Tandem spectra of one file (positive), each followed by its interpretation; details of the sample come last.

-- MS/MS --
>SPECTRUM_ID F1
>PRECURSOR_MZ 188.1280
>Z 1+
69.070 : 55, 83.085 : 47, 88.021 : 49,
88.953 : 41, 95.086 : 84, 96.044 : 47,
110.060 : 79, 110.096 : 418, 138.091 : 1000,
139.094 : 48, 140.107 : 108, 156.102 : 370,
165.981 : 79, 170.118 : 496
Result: Ion C9H18NO3+, likely [M+H]+ of C9H17NO3; structure open. Estimated probability 0.99. tR 2.2 min.
Assigned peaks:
- 170.118: C9H16NO2+ (loss of H2O)
- 156.102: C8H14NO2+ (loss of CH4O)
- 140.107: C8H14NO+ (loss of CH4O2)
- 138.091: C8H12NO+ (loss of CH6O2)
- 110.096: C7H12N+ (loss of C2H6O3)
- 110.060: C6H8NO+ (loss of C3H10O2)
- 96.044: C5H6NO+ (loss of C4H12O2)
- 95.086: C7H11+ (loss of C2H7NO3)
- 83.085: C6H11+
- 69.070: C5H9+

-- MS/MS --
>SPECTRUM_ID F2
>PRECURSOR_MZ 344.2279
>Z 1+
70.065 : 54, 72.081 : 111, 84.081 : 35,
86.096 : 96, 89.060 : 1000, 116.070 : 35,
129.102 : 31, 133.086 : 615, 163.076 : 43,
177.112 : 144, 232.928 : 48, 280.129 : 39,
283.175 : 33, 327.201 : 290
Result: [M+NH4]+ of C14H30O8: heptaethylene glycol, OCCOCCOCCOCCOCCOCCOCCO. Likely class: Organooxygen compounds. Estimated probability 0.93. tR 2.2 min.
Ranked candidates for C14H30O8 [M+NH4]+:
- heptaethylene glycol, OCCOCCOCCOCCOCCOCCOCCO: 93%
- something else: 7%
Assigned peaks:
- 327.201: C14H31O8+ (loss of NH3)
- 177.112: C8H17O4+ (piece *CCOCCOCCOCCO)
- 163.076: C10H11O2+
- 133.086: C6H13O3+ (piece *CCOCCOCCO)
- 89.060: C4H9O2+ (piece *CCOCCO)

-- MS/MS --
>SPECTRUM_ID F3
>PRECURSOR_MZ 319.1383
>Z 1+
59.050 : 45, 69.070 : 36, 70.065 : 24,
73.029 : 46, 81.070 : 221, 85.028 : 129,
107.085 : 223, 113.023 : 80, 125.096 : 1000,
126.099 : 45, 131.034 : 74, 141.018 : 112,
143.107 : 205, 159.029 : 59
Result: Ion formula C14H23O8+; adduct and structure open. Estimated probability 0.99. tR 2.4 min.
Assigned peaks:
- 159.029: C6H7O5+
- 143.107: C8H15O2+
- 141.018: C6H5O4+
- 131.034: C5H7O4+
- 125.096: C8H13O+
- 113.023: C5H5O3+
- 107.085: C8H11+
- 85.028: C4H5O2+
- 81.070: C6H9+
- 73.029: C3H5O2+
- 59.050: C3H7O+

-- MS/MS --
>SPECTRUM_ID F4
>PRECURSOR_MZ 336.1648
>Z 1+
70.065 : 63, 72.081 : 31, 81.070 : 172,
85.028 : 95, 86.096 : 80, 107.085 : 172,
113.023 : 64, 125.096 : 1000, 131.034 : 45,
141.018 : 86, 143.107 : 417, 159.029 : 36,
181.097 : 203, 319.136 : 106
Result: Ion C14H26NO8+, likely [M+NH4]+ of C14H22O8; structure open. Estimated probability 0.97. tR 2.4 min.
Assigned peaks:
- 143.107: C8H15O2+
- 141.018: C6H5O4+
- 131.034: C5H7O4+
- 125.096: C8H13O+
- 113.023: C5H5O3+
- 107.085: C8H11+
- 85.028: C4H5O2+
- 81.070: C6H9+

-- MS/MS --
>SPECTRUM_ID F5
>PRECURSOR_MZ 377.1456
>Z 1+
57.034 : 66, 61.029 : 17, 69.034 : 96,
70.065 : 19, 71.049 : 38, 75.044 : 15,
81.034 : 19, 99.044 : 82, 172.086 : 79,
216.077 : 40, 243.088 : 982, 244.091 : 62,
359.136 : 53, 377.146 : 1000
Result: Neutral formula C17H20N4O6 ([M+H]+); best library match Riboflavin, SMILES C(O)C(O)C(O)C(O)Cn1c2nc(=O)nc(O)c-2nc2cc(C)c(C)cc21. Class: Organoheterocyclic compounds > Pteridines and derivatives. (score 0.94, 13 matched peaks). tR 2.5 min.
Assigned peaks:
- 377.146: C17H21N4O6+ (precursor)
- 359.136: C17H19N4O5+ (loss of H2O)
- 243.088: C12H11N4O2+ (piece *n1c2nc(=O)nc(O)c-2nc2cc(C)c(C)cc21)
- 216.077: C11H10N3O2+
- 172.086: C10H10N3+
- 99.044: C5H7O2+
- 81.034: C5H5O+
- 75.044: C3H7O2+
- 71.049: C4H7O+
- 69.034: C4H5O+
- 61.029: C2H5O2+
- 57.034: C3H5O+

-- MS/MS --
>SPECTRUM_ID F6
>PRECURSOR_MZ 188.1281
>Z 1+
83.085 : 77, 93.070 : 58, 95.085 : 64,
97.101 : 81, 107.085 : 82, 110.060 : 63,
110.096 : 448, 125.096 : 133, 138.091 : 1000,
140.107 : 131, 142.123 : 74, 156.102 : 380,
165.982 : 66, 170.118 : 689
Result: Ion C9H18NO3+, likely [M+H]+ of C9H17NO3; structure open. Estimated probability 0.96. tR 2.5 min.
Assigned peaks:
- 170.118: C9H16NO2+ (loss of H2O)
- 156.102: C8H14NO2+ (loss of CH4O)
- 142.123: C8H16NO+ (loss of CH2O2)
- 140.107: C8H14NO+ (loss of CH4O2)
- 138.091: C8H12NO+ (loss of CH6O2)
- 125.096: C8H13O+ (loss of CH5NO2)
- 110.096: C7H12N+ (loss of C2H6O3)
- 110.060: C6H8NO+ (loss of C3H10O2)
- 107.085: C8H11+ (loss of CH7NO3)
- 97.101: C7H13+ (loss of C2H5NO3)
- 95.085: C7H11+ (loss of C2H7NO3)
- 93.070: C7H9+ (loss of C2H9NO3)
- 83.085: C6H11+

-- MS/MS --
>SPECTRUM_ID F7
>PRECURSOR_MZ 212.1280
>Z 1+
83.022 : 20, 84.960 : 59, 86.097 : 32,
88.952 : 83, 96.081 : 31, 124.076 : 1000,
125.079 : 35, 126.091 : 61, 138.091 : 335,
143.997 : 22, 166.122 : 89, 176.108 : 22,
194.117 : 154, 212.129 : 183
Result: Ion formula C11H18NO3+; adduct and structure open. Estimated probability 1.00. tR 2.5 min.
Assigned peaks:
- 212.129: C11H18NO3+ (precursor)
- 194.117: C11H16NO2+ (loss of H2O)
- 166.122: C10H16NO+ (loss of CH2O2)
- 138.091: C8H12NO+ (loss of C3H6O2)
- 126.091: C7H12NO+ (loss of C4H6O2)
- 124.076: C7H10NO+ (loss of C4H8O2)

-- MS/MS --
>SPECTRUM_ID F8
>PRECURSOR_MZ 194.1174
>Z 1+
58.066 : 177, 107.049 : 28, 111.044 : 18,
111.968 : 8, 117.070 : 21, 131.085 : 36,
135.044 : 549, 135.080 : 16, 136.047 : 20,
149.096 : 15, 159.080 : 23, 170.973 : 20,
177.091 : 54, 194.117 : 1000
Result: Ion formula C11H16NO2+; adduct and structure open. Estimated probability 1.00. tR 2.6 min.
Assigned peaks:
- 194.117: C11H16NO2+ (precursor)
- 177.091: C11H13O2+ (loss of NH3)
- 159.080: C11H11O+ (loss of H2O + NH3)
- 135.044: C8H7O2+ (loss of C3H9N)
- 131.085: C10H11+ (loss of CH5NO2)
- 107.049: C7H7O+ (loss of C4H9NO)
- 58.066: C3H8N+

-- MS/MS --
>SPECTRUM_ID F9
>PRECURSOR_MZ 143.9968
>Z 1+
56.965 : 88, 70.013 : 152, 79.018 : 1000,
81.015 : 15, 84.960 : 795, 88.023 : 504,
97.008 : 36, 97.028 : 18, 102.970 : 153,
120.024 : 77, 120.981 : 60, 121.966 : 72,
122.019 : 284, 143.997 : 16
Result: Unassigned. tR 2.6 min.

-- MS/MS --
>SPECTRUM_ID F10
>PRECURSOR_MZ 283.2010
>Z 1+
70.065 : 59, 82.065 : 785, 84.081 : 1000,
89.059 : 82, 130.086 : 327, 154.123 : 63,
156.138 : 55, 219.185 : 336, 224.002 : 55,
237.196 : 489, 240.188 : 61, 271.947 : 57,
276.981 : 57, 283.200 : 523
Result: Ion formula C15H27N2O3+; adduct and structure open. Likely class: Carboxylic acids and derivatives. Estimated probability 0.96. tR 2.6 min.
Assigned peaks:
- 283.200: C15H27N2O3+ (precursor)
- 237.196: C14H25N2O+ (loss of CH2O2)
- 219.185: C14H23N2+ (loss of CH2O2 + H2O)
- 156.138: C9H18NO+
- 154.123: C9H16NO+
- 130.086: C6H12NO2+
- 84.081: C5H10N+
- 82.065: C5H8N+
- 70.065: C4H8N+

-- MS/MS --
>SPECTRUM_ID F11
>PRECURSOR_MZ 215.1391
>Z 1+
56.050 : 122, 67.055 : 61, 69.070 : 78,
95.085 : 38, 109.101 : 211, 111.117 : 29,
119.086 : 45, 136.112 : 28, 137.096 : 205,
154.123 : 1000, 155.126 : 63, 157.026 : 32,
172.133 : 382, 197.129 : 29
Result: Ion formula C10H19N2O3+; adduct and structure open. Estimated probability 1.00. tR 2.6 min.
Assigned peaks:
- 172.133: C9H18NO2+ (loss of HNCO)
- 154.123: C9H16NO+ (loss of CH3NO2)
- 137.096: C9H13O+ (loss of CH6N2O2)
- 119.086: C9H11+ (loss of CH8N2O3)
- 109.101: C8H13+
- 69.070: C5H9+
- 67.055: C5H7+
- 56.050: C3H6N+

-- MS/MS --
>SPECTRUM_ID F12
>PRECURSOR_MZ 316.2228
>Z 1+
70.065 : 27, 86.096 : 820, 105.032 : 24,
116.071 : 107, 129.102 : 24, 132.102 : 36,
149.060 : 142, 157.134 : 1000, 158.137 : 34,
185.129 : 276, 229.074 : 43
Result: Ion C15H30N3O4+, likely [M+H]+ of C15H29N3O4; structure open. Estimated probability 0.98. tR 2.6 min.
Ranked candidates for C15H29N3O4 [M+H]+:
- Ala-Ile-Ile, CCC(C)C(NC(=O)C(NC(=O)C(C)N)C(C)CC)C(=O)O: 8%
- Ala-Ile-Leu, CCC(C)C(NC(=O)C(C)N)C(=O)NC(CC(C)C)C(=O)O: 6%
- Ala-Leu-Ile, CCC(C)C(NC(=O)C(CC(C)C)NC(=O)C(C)N)C(=O)O: 5%
- Ala-Leu-Leu, CC(C)CC(NC(=O)C(CC(C)C)NC(=O)C(C)N)C(=O)O: 3%
- something else: 78%
Assigned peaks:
- 185.129: C9H17N2O2+
- 157.134: C8H17N2O+
- 149.060: C9H9O2+
- 116.071: C5H10NO2+
- 86.096: C5H12N+

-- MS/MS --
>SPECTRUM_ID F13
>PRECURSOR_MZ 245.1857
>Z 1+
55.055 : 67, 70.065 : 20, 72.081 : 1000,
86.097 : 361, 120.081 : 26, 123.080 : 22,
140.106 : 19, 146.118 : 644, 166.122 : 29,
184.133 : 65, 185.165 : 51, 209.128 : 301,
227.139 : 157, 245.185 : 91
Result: Ion formula C12H25N2O3+; adduct and structure open. Likely class: Carboxylic acids and derivatives. Possibly formed in the source. Estimated probability 1.00. tR 2.7 min.
Assigned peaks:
- 245.185: C12H25N2O3+ (precursor)
- 185.165: C10H21N2O+ (loss of C2H4O2)
- 184.133: C10H18NO2+ (loss of C2H7NO)
- 146.118: C7H16NO2+ (loss of C5H9NO)
- 86.097: C5H12N+
- 72.081: C4H10N+
- 55.055: C4H7+

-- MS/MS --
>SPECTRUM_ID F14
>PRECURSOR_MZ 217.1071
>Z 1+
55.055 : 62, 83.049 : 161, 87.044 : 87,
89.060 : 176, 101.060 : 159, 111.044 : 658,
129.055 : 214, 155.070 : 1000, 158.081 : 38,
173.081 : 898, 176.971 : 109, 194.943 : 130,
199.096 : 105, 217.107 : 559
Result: Ion formula C10H17O5+; adduct and structure open. Estimated probability 0.99. tR 2.7 min.
Assigned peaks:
- 217.107: C10H17O5+ (precursor)
- 199.096: C10H15O4+ (loss of H2O)
- 173.081: C8H13O4+ (loss of C2H4O)
- 155.070: C8H11O3+ (loss of C2H6O2)
- 129.055: C6H9O3+ (loss of C4H8O2)
- 111.044: C6H7O2+
- 101.060: C5H9O2+
- 89.060: C4H9O2+
- 87.044: C4H7O2+
- 83.049: C5H7O+
- 55.055: C4H7+

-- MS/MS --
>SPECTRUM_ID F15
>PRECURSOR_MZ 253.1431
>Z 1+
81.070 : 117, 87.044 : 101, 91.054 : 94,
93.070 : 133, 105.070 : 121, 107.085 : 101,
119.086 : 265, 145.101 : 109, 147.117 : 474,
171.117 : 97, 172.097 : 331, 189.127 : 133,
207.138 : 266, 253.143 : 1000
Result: Ion C14H21O4+, likely [M+H]+ of C14H20O4; structure open. Estimated probability 0.95. tR 2.8 min.
Ranked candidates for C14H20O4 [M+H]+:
- 2-[3-(carboxymethyl)-1-adamantyl]acetic acid, O=C(O)CC12CC3CC(C1)CC(CC(=O)O)(C3)C2: 18%
- O=C(O)CC1CC2CC1C1C(CC(=O)O)CCC21: 5%
- 2-[1-(carboxymethyl)-2-adamantyl]acetic acid, O=C(O)CC1C2CC3CC(C2)CC1(CC(=O)O)C3: 4%
- something else: 73%
Assigned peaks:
- 253.143: C14H21O4+ (precursor)
- 207.138: C13H19O2+ (loss of CH2O2)
- 189.127: C13H17O+ (loss of CH2O2 + H2O)
- 171.117: C13H15+ (loss of CH6O4)
- 147.117: C11H15+
- 145.101: C11H13+
- 119.086: C9H11+
- 107.085: C8H11+
- 105.070: C8H9+
- 93.070: C7H9+
- 91.054: C7H7+
- 87.044: C4H7O2+
- 81.070: C6H9+

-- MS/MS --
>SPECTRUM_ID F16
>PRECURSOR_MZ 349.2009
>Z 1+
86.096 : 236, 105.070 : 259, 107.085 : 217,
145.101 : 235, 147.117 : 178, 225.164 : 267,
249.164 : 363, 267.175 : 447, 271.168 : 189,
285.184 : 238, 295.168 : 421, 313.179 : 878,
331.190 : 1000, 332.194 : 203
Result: Formula only (level 4): ion C20H29O5+; adduct uncertain. tR 2.8 min.
Assigned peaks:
- 331.190: C20H27O4+ (loss of H2O)
- 313.179: C20H25O3+ (loss of 2 H2O)
- 295.168: C20H23O2+ (loss of 3 H2O)
- 285.184: C19H25O2+ (loss of CH2O2 + H2O)
- 271.168: C18H23O2+ (loss of C2H6O3)
- 267.175: C19H23O+ (loss of CH6O4)
- 249.164: C19H21+
- 225.164: C17H21+
- 147.117: C11H15+
- 145.101: C11H13+
- 107.085: C8H11+
- 105.070: C8H9+

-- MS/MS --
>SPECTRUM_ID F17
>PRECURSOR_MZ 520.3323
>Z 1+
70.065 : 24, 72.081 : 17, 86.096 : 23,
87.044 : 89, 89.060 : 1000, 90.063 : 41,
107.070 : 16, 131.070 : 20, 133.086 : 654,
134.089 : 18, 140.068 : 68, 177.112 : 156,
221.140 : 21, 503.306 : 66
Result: [M+NH4]+, C22H46O12, C(COCCOCCOCCO)OCCOCCOCCOCCOCCOCCOCCO, undecaethylene glycol [level 2] Regioisomers cannot be ruled out by MS2. Belongs to Organic oxygen compounds / Organooxygen compounds. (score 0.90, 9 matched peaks). tR 2.9 min.
Assigned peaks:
- 503.306: C22H47O12+ (loss of NH3)
- 177.112: C8H17O4+ (piece *CCOCCOCCOCCO)
- 133.086: C6H13O3+ (piece *CCOCCOCCO)
- 131.070: C6H11O3+
- 89.060: C4H9O2+ (piece *CCOCCO)
- 87.044: C4H7O2+

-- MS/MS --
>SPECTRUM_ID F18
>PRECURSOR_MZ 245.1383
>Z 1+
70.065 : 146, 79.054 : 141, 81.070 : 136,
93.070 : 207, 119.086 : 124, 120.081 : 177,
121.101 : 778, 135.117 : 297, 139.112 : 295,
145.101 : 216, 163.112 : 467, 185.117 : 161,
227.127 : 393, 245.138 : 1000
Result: C12H21O5+ fits the precursor and fragments; [M+H]+ of C12H20O5. Structure not assigned. tR 2.9 min.
Assigned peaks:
- 245.138: C12H21O5+ (precursor)
- 227.127: C12H19O4+ (loss of H2O)
- 185.117: C10H17O3+ (loss of C2H4O2)
- 163.112: C11H15O+ (loss of CH6O4)
- 145.101: C11H13+
- 139.112: C9H15O+
- 135.117: C10H15+
- 121.101: C9H13+
- 119.086: C9H11+
- 93.070: C7H9+
- 81.070: C6H9+
- 79.054: C6H7+

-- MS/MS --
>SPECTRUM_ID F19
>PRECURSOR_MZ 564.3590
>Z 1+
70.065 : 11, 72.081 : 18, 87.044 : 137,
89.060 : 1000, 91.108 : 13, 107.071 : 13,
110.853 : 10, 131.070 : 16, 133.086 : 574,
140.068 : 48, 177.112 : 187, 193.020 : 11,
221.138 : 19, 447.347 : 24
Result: Level 3: C24H50O13 | [M+NH4]+ | dodecaethylene glycol or isomer | C(COCCOCCOCCOCCOCCOCCO)OCCOCCOCCOCCOCCO. Class: Organooxygen compounds. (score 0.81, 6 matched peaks). tR 3.0 min.
Assigned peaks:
- 221.138: C10H21O5+
- 177.112: C8H17O4+
- 133.086: C6H13O3+
- 131.070: C6H11O3+
- 89.060: C4H9O2+
- 87.044: C4H7O2+

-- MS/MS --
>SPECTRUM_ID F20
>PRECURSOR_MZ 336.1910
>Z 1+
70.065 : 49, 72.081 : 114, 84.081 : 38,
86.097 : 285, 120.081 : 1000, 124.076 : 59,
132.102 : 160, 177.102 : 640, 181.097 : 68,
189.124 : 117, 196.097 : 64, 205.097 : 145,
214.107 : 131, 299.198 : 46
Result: Ion C17H26N3O4+, likely [M+H]+ of C17H25N3O4; structure open. Estimated probability 0.97. tR 3.0 min.
Ranked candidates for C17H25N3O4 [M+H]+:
- Gly-Phe-Ile, CCC(C)C(NC(=O)C(Cc1ccccc1)NC(=O)CN)C(=O)O: 14%
- Gly-Phe-Leu, CC(C)CC(NC(=O)C(Cc1ccccc1)NC(=O)CN)C(=O)O: 13%
- Phe-Gly-Leu, CC(C)CC(NC(=O)CNC(=O)C(N)Cc1ccccc1)C(=O)O: 4%
- Phe-Gly-Ile, CCC(C)C(NC(=O)CNC(=O)C(N)Cc1ccccc1)C(=O)O: 3%
- something else: 66%
Assigned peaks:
- 214.107: C10H16NO4+
- 205.097: C11H13N2O2+
- 196.097: C10H14NO3+
- 189.124: C8H17N2O3+
- 181.097: C9H13N2O2+
- 177.102: C10H13N2O+
- 132.102: C6H14NO2+
- 124.076: C7H10NO+
- 120.081: C8H10N+
- 86.097: C5H12N+
- 72.081: C4H10N+
- 70.065: C4H8N+

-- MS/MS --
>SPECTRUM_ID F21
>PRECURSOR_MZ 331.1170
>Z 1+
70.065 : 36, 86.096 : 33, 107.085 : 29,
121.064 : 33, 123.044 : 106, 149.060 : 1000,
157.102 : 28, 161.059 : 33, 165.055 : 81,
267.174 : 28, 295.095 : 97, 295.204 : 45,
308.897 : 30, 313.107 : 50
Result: Ion C18H19O6+, likely [M+H]+ of C18H18O6; structure open. Likely class: Furanoid lignans. Estimated probability 0.97. tR 3.0 min.
Ranked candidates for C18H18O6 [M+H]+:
- 3,4-bis[(3,4-dihydroxyphenyl)methyl]oxolan-2-one, O=C1OCC(Cc2ccc(O)c(O)c2)C1Cc1ccc(O)c(O)c1: 13%
- O=C1OCC(Cc2cc(O)cc(O)c2)C1Cc1cc(O)cc(O)c1 (in silico): 6%
- something else: 81%
Assigned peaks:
- 313.107: C18H17O5+ (loss of H2O)
- 165.055: C9H9O3+
- 149.060: C9H9O2+
- 123.044: C7H7O2+

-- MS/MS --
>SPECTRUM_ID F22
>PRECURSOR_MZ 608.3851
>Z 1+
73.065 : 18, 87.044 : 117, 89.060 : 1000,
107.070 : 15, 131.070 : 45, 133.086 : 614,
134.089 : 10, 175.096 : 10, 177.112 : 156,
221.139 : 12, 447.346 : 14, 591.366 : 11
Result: [M+NH4]+ of C26H54O14. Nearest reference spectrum HO-PEG13-OH, OCCOCCOCCOCCOCCOCCOCCOCCOCCOCCOCCOCCOCCO; the fit is partial, so an isomer is as likely. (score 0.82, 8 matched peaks). tR 3.1 min.
Assigned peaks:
- 221.139: C10H21O5+
- 177.112: C8H17O4+
- 133.086: C6H13O3+
- 89.060: C4H9O2+
- 87.044: C4H7O2+
- 73.065: C4H9O+

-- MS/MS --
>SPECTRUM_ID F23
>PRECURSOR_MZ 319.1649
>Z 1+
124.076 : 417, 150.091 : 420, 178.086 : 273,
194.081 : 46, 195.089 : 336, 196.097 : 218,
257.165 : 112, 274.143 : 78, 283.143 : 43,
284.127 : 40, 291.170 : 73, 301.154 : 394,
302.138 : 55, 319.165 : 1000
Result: Ion formula C17H23N2O4+; adduct and structure open. Estimated probability 0.98. tR 3.1 min.
Assigned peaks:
- 319.165: C17H23N2O4+ (precursor)
- 302.138: C17H20NO4+ (loss of NH3)
- 301.154: C17H21N2O3+ (loss of H2O)
- 291.170: C16H23N2O3+ (loss of CO)
- 284.127: C17H18NO3+ (loss of H2O + NH3)
- 283.143: C17H19N2O2+ (loss of 2 H2O)
- 274.143: C16H20NO3+ (loss of CH3NO)
- 257.165: C16H21N2O+ (loss of CH2O3)
- 196.097: C10H14NO3+
- 195.089: C10H13NO3+•
- 194.081: C10H12NO3+
- 178.086: C10H12NO2+
- 150.091: C9H12NO+
- 124.076: C7H10NO+

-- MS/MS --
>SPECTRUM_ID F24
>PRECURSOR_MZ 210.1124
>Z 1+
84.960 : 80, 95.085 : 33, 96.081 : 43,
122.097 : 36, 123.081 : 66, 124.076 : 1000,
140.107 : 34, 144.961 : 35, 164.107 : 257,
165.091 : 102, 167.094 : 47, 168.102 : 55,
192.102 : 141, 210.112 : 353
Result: Ion C11H16NO3+, likely [M+H]+ of C11H15NO3; structure open. Estimated probability 0.78. tR 3.1 min.
Assigned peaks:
- 210.112: C11H16NO3+ (precursor)
- 192.102: C11H14NO2+ (loss of H2O)
- 168.102: C9H14NO2+ (loss of C2H2O)
- 165.091: C10H13O2+ (loss of CH3NO)
- 164.107: C10H14NO+ (loss of CH2O2)
- 124.076: C7H10NO+ (loss of C4H6O2)
- 123.081: C8H11O+ (loss of C3H5NO2)
- 96.081: C6H10N+

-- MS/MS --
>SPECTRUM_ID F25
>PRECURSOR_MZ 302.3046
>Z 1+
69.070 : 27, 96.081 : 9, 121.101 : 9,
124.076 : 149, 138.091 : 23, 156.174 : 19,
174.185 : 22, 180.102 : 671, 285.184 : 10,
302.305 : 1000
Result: Unassigned. tR 3.1 min.

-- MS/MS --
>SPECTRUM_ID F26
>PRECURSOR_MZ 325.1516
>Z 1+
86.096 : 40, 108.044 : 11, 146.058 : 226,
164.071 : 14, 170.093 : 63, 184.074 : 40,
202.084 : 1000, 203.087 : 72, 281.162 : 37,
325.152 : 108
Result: Ion formula C17H22N2NaO3+; adduct and structure open. Another ion of the same compound would help confirm this. Estimated probability 0.94. tR 3.2 min.
Assigned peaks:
- 325.152: C17H22N2NaO3+ (precursor)
- 202.084: C10H13NNaO2+
- 146.058: C7H9NNaO+
- 86.096: C5H12N+

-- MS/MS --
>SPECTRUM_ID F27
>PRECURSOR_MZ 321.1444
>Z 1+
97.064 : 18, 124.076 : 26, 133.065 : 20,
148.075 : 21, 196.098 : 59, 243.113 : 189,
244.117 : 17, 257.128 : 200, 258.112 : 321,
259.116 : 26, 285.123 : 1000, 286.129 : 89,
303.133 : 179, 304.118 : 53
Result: Ion C16H21N2O5+, likely [M+H]+ of C16H20N2O5; structure open. Estimated probability 0.89. tR 3.2 min.
Assigned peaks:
- 304.118: C16H18NO5+ (loss of NH3)
- 303.133: C16H19N2O4+ (loss of H2O)
- 285.123: C16H17N2O3+ (loss of 2 H2O)
- 258.112: C15H16NO3+ (loss of CH5NO2)
- 257.128: C15H17N2O2+ (loss of CH2O2 + H2O)
- 243.113: C14H15N2O2+ (loss of C2H6O3)
- 196.098: C10H14NO3+

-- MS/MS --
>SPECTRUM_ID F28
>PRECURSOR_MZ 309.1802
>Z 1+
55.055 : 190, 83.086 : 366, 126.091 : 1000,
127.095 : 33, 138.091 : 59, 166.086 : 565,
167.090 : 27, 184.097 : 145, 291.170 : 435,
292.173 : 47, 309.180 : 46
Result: Best formula C16H24N2O4 as [M+H]+; not identified further. tR 3.3 min.
Assigned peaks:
- 309.180: C16H25N2O4+ (precursor)
- 291.170: C16H23N2O3+ (loss of H2O)
- 184.097: C9H14NO3+
- 166.086: C9H12NO2+
- 138.091: C8H12NO+
- 126.091: C7H12NO+
- 83.086: C6H11+
- 55.055: C4H7+

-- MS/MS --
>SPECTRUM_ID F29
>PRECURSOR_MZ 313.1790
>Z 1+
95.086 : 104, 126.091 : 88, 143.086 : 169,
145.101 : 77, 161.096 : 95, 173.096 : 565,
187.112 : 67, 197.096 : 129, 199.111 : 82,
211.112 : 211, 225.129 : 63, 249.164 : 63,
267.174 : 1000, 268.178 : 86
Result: Ion formula C20H25O3+; adduct and structure open. Estimated probability 1.00. tR 3.3 min.
Assigned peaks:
- 267.174: C19H23O+ (loss of CH2O2)
- 249.164: C19H21+ (loss of CH2O2 + H2O)
- 211.112: C15H15O+
- 199.111: C14H15O+
- 197.096: C14H13O+
- 187.112: C13H15O+
- 173.096: C12H13O+
- 161.096: C11H13O+
- 145.101: C11H13+
- 143.086: C11H11+
- 95.086: C7H11+

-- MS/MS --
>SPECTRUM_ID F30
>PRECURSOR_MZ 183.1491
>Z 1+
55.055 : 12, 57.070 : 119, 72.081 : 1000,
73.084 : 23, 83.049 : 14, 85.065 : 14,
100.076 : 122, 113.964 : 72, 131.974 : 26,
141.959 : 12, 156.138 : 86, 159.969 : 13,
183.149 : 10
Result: Ion formula C10H19N2O+; adduct and structure open. Estimated probability 1.00. tR 3.3 min.
Assigned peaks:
- 183.149: C10H19N2O+ (precursor)
- 156.138: C9H18NO+ (loss of HCN)
- 100.076: C5H10NO+ (loss of C5H9N)
- 72.081: C4H10N+
- 57.070: C4H9+

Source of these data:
Source: Mus musculus
Instrument: Q Exactive
Preparation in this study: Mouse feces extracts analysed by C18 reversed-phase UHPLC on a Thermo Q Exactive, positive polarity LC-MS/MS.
Study design: Fecal metabolomics of mice on different diets (high-fat, low-fat, normal chow) comparing wild type with Fpr1 knockout mice, plus ob/ob mice. The study asks how Fpr1 loss and diet shape the gut metabolome in type 2 diabetes models.
Material: feces
Genotype: Fpr1 knockout
Medium: low-fat diet
Dataset: SEED - Fpr1
Tags: Type 2 Diabetes, High Fat Diet, Metabolomics, Fpr1
